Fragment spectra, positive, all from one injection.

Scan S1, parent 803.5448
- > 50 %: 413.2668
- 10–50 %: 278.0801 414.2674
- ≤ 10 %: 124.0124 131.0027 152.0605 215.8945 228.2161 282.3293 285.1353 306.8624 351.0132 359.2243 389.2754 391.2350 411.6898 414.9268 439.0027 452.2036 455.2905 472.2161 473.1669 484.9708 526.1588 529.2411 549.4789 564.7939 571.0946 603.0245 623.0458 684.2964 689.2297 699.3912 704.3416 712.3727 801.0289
Composition C48H76NaO8+; not identified further. Observed at 391 s.
Peaks: 285.1353 = C14H21O6+; 359.2243 = C22H31O4+; 391.2350 = C19H35O8+; 455.2905 = C30H40NaO2+

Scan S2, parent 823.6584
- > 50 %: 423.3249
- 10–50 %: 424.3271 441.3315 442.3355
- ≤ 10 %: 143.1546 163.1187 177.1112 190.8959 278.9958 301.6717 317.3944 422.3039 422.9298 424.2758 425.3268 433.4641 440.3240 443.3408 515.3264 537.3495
Composition C54H88NaO4+; not identified further. Observed at 577 s.
Peaks: 441.3315 = C27H46NaO3+

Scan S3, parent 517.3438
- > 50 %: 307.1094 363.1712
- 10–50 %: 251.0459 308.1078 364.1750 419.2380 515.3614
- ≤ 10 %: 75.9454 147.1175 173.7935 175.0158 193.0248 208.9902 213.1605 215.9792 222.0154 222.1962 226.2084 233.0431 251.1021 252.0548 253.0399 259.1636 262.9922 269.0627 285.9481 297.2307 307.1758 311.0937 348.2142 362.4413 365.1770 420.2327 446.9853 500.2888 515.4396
C31H50O4P+; most likely C31H49O4P as [M+H]+. No structure assigned. Observed at 622 s.
Chance of each structure for C31H49O4P [M+H]+: CC(C)OP(=O)(Oc1ccc(C(C)(C)C)cc1C(C)(C)C)Oc1ccc(C(C)(C)C)cc1C(C)(C)C (in silico): 0.14; CCCOP(=O)(Oc1ccc(C(C)(C)C)cc1C(C)(C)C)Oc1ccc(C(C)(C)C)cc1C(C)(C)C (in silico): 0.06; not listed: 0.80
Peaks: 147.1175 = C11H15+; 175.0158 = C6H8O4P+; 251.0459 = C12H12O4P+; 307.1094 = C16H20O4P+; 363.1712 = C20H28O4P+; 419.2380 = C24H36O4P+ (loss of C7H14)

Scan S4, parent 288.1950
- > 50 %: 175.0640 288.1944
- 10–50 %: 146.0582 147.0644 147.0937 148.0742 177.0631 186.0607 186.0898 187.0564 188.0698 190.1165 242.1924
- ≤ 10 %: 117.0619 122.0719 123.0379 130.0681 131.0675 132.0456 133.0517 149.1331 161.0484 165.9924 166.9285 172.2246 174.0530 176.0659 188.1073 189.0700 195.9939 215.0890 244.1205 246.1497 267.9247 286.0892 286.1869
Composition C18H26NO2+; not identified further. Observed at 753 s.
Peaks: 132.0456 = C8H6NO+; 149.1331 = C11H17+; 188.0698 = C11H10NO2+; 188.1073 = C12H14NO+; 242.1924 = C17H24N+ (loss of CH2O2); 246.1497 = C15H20NO2+ (loss of C3H6)

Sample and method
Organism listed for the study: Homo sapiens
Instrument: maXis
Preparation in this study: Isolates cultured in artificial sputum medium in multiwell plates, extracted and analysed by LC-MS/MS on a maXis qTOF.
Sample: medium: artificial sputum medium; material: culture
Project: CF Strains ASM Media
Keywords: Cystic Fibrosis, isolates, pathogen
